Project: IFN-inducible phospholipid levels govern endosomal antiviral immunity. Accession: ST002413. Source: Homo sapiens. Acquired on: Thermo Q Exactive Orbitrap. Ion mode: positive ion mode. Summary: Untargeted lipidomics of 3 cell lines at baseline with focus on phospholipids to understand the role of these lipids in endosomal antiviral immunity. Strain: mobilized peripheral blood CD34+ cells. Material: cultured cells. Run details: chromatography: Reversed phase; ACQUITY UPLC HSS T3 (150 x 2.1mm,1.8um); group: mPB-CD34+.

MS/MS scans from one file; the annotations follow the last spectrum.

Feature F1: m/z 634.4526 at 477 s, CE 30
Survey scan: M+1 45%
big peaks [> 50 %]: m/z 133.0855 [C6H13O3+ (*CCOCCOCCO)] 89.0604 [C4H9O2+ (*CCOCCO)]
mid-size peaks [10–50 %]: m/z 451.5331 203.1840
Feature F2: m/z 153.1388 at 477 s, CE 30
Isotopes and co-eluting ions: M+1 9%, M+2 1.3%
big peaks [> 50 %]: m/z 71.0863 [C5H11+] 58.0660 [C3H8N+]
mid-size peaks [10–50 %]: m/z 153.1386 [C9H17N2+ (precursor)] 86.0970 [C5H12N+] 72.0815 [C4H10N+]
small peaks [≤ 10 %]: m/z 138.1276 98.0969 [C6H12N+] 84.0814 [C5H10N+] 70.0659 [C4H8N+] 57.0708 [C4H9+]
Feature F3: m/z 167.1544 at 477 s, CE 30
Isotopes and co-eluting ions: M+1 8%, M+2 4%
big peaks [> 50 %]: m/z 100.1125 [C6H14N+] 86.0970 [C5H12N+] 72.0815 [C4H10N+] 71.0863 [C5H11+]
mid-size peaks [10–50 %]: m/z 167.1542 [C10H19N2+ (precursor)] 141.1273 123.1171 [C9H15+] 111.0920 [C6H11N2+] 84.0814 [C5H10N+] 83.0862 [C6H11+]
Feature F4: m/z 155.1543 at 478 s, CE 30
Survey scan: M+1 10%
big peaks [> 50 %]: m/z 155.1542 [C9H19N2+ (precursor)]
mid-size peaks [10–50 %]: m/z 153.1386 72.0816 [C4H10N+] 71.0863 [C5H11+] 58.0660 [C3H8N+]
small peaks [≤ 10 %]: m/z 138.1276 [C9H16N+] 98.0969 [C6H12N+] 96.0813 [C6H10N+] 86.0971 [C5H12N+] 70.0660 [C4H8N+]
Feature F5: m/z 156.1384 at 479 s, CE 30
big peaks [> 50 %]: m/z 71.0863 [C5H11+] 58.0660 [C3H8N+]
mid-size peaks [10–50 %]: m/z 156.1381 [C9H18NO+ (precursor)] 153.1387 96.0813 [C6H10N+] 86.0971 [C5H12N+] 72.0816 [C4H10N+] 70.0659 [C4H8N+]
small peaks [≤ 10 %]: m/z 98.0969 [C6H12N+] 57.0708 [C4H9+]
Feature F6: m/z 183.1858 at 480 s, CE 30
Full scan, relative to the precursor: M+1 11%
big peaks [> 50 %]: m/z 183.1856 [C11H23N2+ (precursor)]
mid-size peaks [10–50 %]: m/z 100.1126 [C6H14N+] 86.0971 [C5H12N+] 71.0864 [C5H11+]
small peaks [≤ 10 %]: m/z 125.1075 [C7H13N2+] 124.1121 [C8H14N+] 113.1076 [C6H13N2+] 98.9760 98.0970 [C6H12N+] 84.0814 [C5H10N+]
Feature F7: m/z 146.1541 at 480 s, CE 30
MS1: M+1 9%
big peaks [> 50 %]: m/z 146.1540 [C8H20NO+ (precursor)] 104.1075 [C5H14NO+] 86.0971 [C5H12N+]
mid-size peaks [10–50 %]: m/z 102.1283 [C6H16N+] 100.1126 [C6H14N+] 88.1128 [C5H14N+] 58.0661 [C3H8N+]
small peaks [≤ 10 %]: m/z 102.0919 [C5H12NO+] 87.0810 [C5H11O+] 62.0609 [C2H8NO+]
Feature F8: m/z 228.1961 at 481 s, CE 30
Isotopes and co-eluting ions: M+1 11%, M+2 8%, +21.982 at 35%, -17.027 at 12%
big peaks [> 50 %]: m/z 95.0861 [C7H11+] 58.0660
mid-size peaks [10–50 %]: m/z 175.1477 170.1542 [C10H20NO+] 109.1018 [C8H13+] 97.1018 [C7H13+] 83.0863 [C6H11+] 81.0710 [C6H9+] 67.0550 [C5H7+] 62.9826
Feature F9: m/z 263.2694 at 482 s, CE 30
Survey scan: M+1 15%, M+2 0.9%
big peaks [> 50 %]: m/z 132.1384 [C7H18NO+]
mid-size peaks [10–50 %]: m/z 146.1540 [C8H20NO+]
small peaks [≤ 10 %]: m/z 147.1570 133.1419 119.0191 118.1229 98.9759 90.0921 86.0971 72.0816
Feature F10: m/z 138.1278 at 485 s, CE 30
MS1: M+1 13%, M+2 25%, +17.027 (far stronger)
big peaks [> 50 %]: m/z 58.0660 [C3H8N+]
mid-size peaks [10–50 %]: m/z 138.1278 [C9H16N+ (precursor)] 136.0617 116.9721 84.0815 [C5H10N+] 72.0815 [C4H10N+] 56.0504 [C3H6N+]
small peaks [≤ 10 %]: m/z 93.0373 70.0658 [C4H8N+] 57.0707 [C4H9+]
Feature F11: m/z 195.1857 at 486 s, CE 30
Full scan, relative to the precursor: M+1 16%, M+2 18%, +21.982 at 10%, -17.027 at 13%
big peaks [> 50 %]: m/z 127.1231 [C7H15N2+] 100.1125 [C6H14N+] 98.0969 [C6H12N+] 71.0863 [C5H11+]
mid-size peaks [10–50 %]: m/z 195.1857 [C12H23N2+ (precursor)] 155.1542 [C9H19N2+] 83.0861 [C6H11+]
small peaks [≤ 10 %]: m/z 141.1385 [C8H17N2+] 118.1225 58.0659 [C3H8N+]
Feature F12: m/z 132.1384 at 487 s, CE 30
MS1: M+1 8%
big peaks [> 50 %]: m/z 132.1383 [C7H18NO+ (precursor)] 90.0919 [C4H12NO+] 86.0970 [C5H12N+]
mid-size peaks [10–50 %]: m/z 72.0815 [C4H10N+]
small peaks [≤ 10 %]: m/z 130.1591 115.1360 114.1280 [C7H16N+] 100.1125 [C6H14N+] 87.1003 58.0660 [C3H8N+]
Feature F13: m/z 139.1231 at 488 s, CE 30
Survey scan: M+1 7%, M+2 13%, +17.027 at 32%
big peaks [> 50 %]: m/z 58.0660 [C3H8N+]
mid-size peaks [10–50 %]: m/z 139.1229 [C8H15N2+ (precursor)] 84.0814 [C5H10N+] 72.0815 [C4H10N+] 56.0504 [C3H6N+]
small peaks [≤ 10 %]: m/z 124.1123 86.0970 70.0659 [C4H8N+] 57.0708 [C4H9+] 55.0552
Feature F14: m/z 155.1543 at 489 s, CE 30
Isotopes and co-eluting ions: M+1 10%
big peaks [> 50 %]: m/z 155.1542 [C9H19N2+ (precursor)]
mid-size peaks [10–50 %]: m/z 153.1386 71.0863 [C5H11+] 58.0660 [C3H8N+]
small peaks [≤ 10 %]: m/z 98.0970 [C6H12N+] 96.0813 [C6H10N+] 86.0971 [C5H12N+] 72.0816 [C4H10N+] 70.0659 [C4H8N+] 57.0708 [C4H9+]
Feature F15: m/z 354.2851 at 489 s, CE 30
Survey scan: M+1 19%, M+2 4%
big peaks [> 50 %]: m/z 103.0758 [C5H11O2+]
mid-size peaks [10–50 %]: m/z 92.0772 88.1128 87.0448 [C4H7O2+] 59.0500 [C3H7O+]
small peaks [≤ 10 %]: m/z 341.8665 305.3708 300.1805 119.0696 83.0861 [C6H11+]
Feature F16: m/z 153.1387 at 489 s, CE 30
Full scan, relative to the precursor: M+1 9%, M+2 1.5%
big peaks [> 50 %]: m/z 71.0863 [C5H11+] 58.0660 [C3H8N+]
mid-size peaks [10–50 %]: m/z 153.1386 [C9H17N2+ (precursor)] 86.0971 [C5H12N+] 72.0816 [C4H10N+]
small peaks [≤ 10 %]: m/z 138.1277 98.0970 [C6H12N+] 96.0813 [C6H10N+] 84.0814 [C5H10N+] 57.0708 [C4H9+]
Feature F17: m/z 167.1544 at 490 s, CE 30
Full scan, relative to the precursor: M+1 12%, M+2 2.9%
big peaks [> 50 %]: m/z 100.1126 [C6H14N+] 86.0971 [C5H12N+] 72.0816 [C4H10N+] 71.0864 [C5H11+]
mid-size peaks [10–50 %]: m/z 167.1544 [C10H19N2+ (precursor)] 141.1275 123.1171 [C9H15+] 111.0921 [C6H11N2+] 84.0815 [C5H10N+] 70.0659 [C4H8N+]
Feature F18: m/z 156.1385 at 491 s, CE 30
big peaks [> 50 %]: m/z 71.0863 [C5H11+] 58.0660 [C3H8N+]
mid-size peaks [10–50 %]: m/z 153.1386 98.0969 [C6H12N+] 96.0813 [C6H10N+] 86.0970 [C5H12N+] 72.0815 [C4H10N+] 70.0659 [C4H8N+]
small peaks [≤ 10 %]: m/z 156.1391 [C9H18NO+ (precursor)] 84.0814 [C5H10N+]
Feature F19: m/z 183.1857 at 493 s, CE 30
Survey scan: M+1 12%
big peaks [> 50 %]: m/z 183.1856 [C11H23N2+ (precursor)]
mid-size peaks [10–50 %]: m/z 100.1126 [C6H14N+] 86.0971 [C5H12N+] 71.0863 [C5H11+]
small peaks [≤ 10 %]: m/z 125.1077 [C7H13N2+] 124.1123 [C8H14N+] 113.1077 [C6H13N2+] 98.0969 [C6H12N+] 84.0814 [C5H10N+] 69.0707 [C5H9+]
Feature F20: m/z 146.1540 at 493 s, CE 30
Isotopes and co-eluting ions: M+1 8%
big peaks [> 50 %]: m/z 146.1540 [C8H20NO+ (precursor)] 104.1075 [C5H14NO+] 86.0971 [C5H12N+]
mid-size peaks [10–50 %]: m/z 102.1282 [C6H16N+] 100.1126 [C6H14N+] 58.0660 [C3H8N+]
small peaks [≤ 10 %]: m/z 102.0919 [C5H12NO+] 88.1128 [C5H14N+] 87.0812 [C5H11O+] 62.0609 [C2H8NO+]

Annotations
F1 (634.4526): Nonoxynol-9, CCCCCCCCCc1ccc(OCCOCCOCCOCCOCCOCCOCCOCCOCCO)cc1; C33H60O10, [M+NH4]+. No standard was run. Class: Phenol ethers.
Possible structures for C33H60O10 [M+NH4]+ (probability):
- 0.90 Nonoxynol-9, CCCCCCCCCc1ccc(OCCOCCOCCOCCOCCOCCOCCOCCOCCO)cc1
- 0.10 something else
F2 (153.1388): Ion formula C9H17N2+; adduct and structure open.
F3 (167.1544): Ion formula C10H19N2+; adduct and structure open. Estimated probability 0.93.
F4 (155.1543): Ion formula C9H19N2+; adduct and structure open.
F5 (156.1384): Likely formula C9H17NO ([M+H]+, ion C9H18NO+). Estimated probability 0.92.
F6 (183.1858): Ion formula C11H23N2+; adduct and structure open.
F7 (146.1541): Ion formula C8H20NO+; adduct and structure open. Class: Organonitrogen compounds.
F8 (228.1961): Ion formula C13H26NO2+; adduct and structure open. Estimated probability 0.99.
F9 (263.2694): Ion formula C14H35N2O2+; adduct and structure open. Class: Organonitrogen compounds. This ion alone may not settle the call. Estimated probability 0.92.
F10 (138.1278): Ion formula C9H16N+; adduct and structure open. Estimated probability 0.99.
F11 (195.1857): Ion formula C12H23N2+; adduct and structure open.
F12 (132.1384): Ion formula C7H18NO+; adduct and structure open. Class: Organonitrogen compounds.
F13 (139.1231): Ion formula C8H15N2+; adduct and structure open.
F14 (155.1543): Ion formula C9H19N2+; adduct and structure open.
F15 (354.2851): Likely formula C17H36O6 ([M+NH4]+, ion C17H40NO6+). Class: Organooxygen compounds.
Possible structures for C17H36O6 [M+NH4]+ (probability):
- 0.40 CCCCOCCOCCOCOCCOCCOCCCC
- 0.60 something else
F16 (153.1387): Ion formula C9H17N2+; adduct and structure open.
F17 (167.1544): Ion formula C10H19N2+; adduct and structure open.
F18 (156.1385): Likely formula C9H17NO ([M+H]+, ion C9H18NO+).
F19 (183.1857): Ion formula C11H23N2+; adduct and structure open. Estimated probability 0.99.
F20 (146.1540): Ion formula C8H20NO+; adduct and structure open. Class: Organonitrogen compounds. Estimated probability 0.93.
